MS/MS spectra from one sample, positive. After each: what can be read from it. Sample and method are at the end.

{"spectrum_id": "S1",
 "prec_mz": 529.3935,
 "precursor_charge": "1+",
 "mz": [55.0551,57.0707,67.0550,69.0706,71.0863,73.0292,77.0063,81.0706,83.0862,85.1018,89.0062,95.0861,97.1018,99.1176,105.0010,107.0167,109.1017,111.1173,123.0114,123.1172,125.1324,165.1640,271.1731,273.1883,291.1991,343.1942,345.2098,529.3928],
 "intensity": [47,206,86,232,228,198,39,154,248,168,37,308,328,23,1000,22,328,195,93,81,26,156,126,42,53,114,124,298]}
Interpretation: Best formula C30H56O5S as [M+H]+; not identified further. Retention time: 2645 s.
Annotated peaks: 55.0551 C4H7+; 57.0707 C4H9+; 67.0550 C5H7+; 69.0706 C5H9+; 71.0863 C5H11+; 73.0292 C3H5O2+; 81.0706 C6H9+; 83.0862 C6H11+; 85.1018 C6H13+; 95.0861 C7H11+; 97.1018 C7H13+; 105.0010 C3H5O2S+; 109.1017 C8H13+; 111.1173 C8H15+; 123.0114 C3H7O3S+; 123.1172 C9H15+; 165.1640 C12H21+; 271.1731 C15H27O2S+; 273.1883 C15H29O2S+; 291.1991 C15H31O3S+; 343.1942 C18H31O4S+; 345.2098 C18H33O4S+; 529.3928 C30H57O5S+ precursor

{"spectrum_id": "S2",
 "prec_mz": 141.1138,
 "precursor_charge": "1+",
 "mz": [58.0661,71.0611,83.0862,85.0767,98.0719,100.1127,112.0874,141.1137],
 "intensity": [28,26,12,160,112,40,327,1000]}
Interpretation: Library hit: Methenamine; C6H12N4; [M+H]+; C1N2CN3CN1CN(C2)C3. Compound class: Triazinanes. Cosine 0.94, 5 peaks. Retention time: 2646 s.
Annotated peaks: 58.0661 C3H8N+ (loss of C3H5N3); 71.0611 C3H7N2+ (loss of C3H6N2); 85.0767 C4H9N2+ (loss of C2H4N2); 98.0719 C4H8N3+ (loss of C2H5N); 112.0874 C5H10N3+ (loss of CH3N); 141.1137 C6H13N4+ precursor

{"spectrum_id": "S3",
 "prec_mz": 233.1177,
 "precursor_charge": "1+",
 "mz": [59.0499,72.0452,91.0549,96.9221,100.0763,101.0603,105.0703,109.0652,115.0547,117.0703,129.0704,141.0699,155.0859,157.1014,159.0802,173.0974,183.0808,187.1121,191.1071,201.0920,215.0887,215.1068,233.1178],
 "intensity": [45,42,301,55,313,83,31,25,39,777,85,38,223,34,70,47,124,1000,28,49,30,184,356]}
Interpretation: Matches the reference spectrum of Dihydrokavain. Formula C14H16O3, ion [M+H]+, structure COC1=CC(=O)OC(CCc2ccccc2)C1. Class: Phenylpropanoids and polyketides > Kavalactones. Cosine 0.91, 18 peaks. Retention time: 2645 s.
Annotated peaks: 59.0499 C3H7O+; 91.0549 C7H7+ benzyl/tropylium; 105.0703 C8H9+ (piece *CCc1ccccc1); 109.0652 C7H9O+; 115.0547 C9H7+; 117.0703 C9H9+; 129.0704 C10H9+; 141.0699 C11H9+ (loss of C3H8O3); 155.0859 C12H11+ (loss of C2H6O3); 157.1014 C12H13+ (loss of C2H4O3); 159.0802 C11H11O+ (loss of C3H6O2); 173.0974 C12H13O+ (loss of C2H4O2); 183.0808 C13H11O+ (loss of CH6O2); 187.1121 C13H15O+ (loss of CH2O2); 191.1071 C12H15O2+ (loss of C2H2O); 201.0920 C13H13O2+ (loss of CH4O); 215.1068 C14H15O2+ (loss of H2O); 233.1178 C14H17O3+ precursor

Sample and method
Organism or sample type: Piper betle
Instrument: Q Exactive
Study design: Leaf and stem tissues of five Piper species were profiled by untargeted mass spectrometry to chemotype them. Two cultivars of Piper methysticum are included. The design compares plant organs and species.
Material: stem
Data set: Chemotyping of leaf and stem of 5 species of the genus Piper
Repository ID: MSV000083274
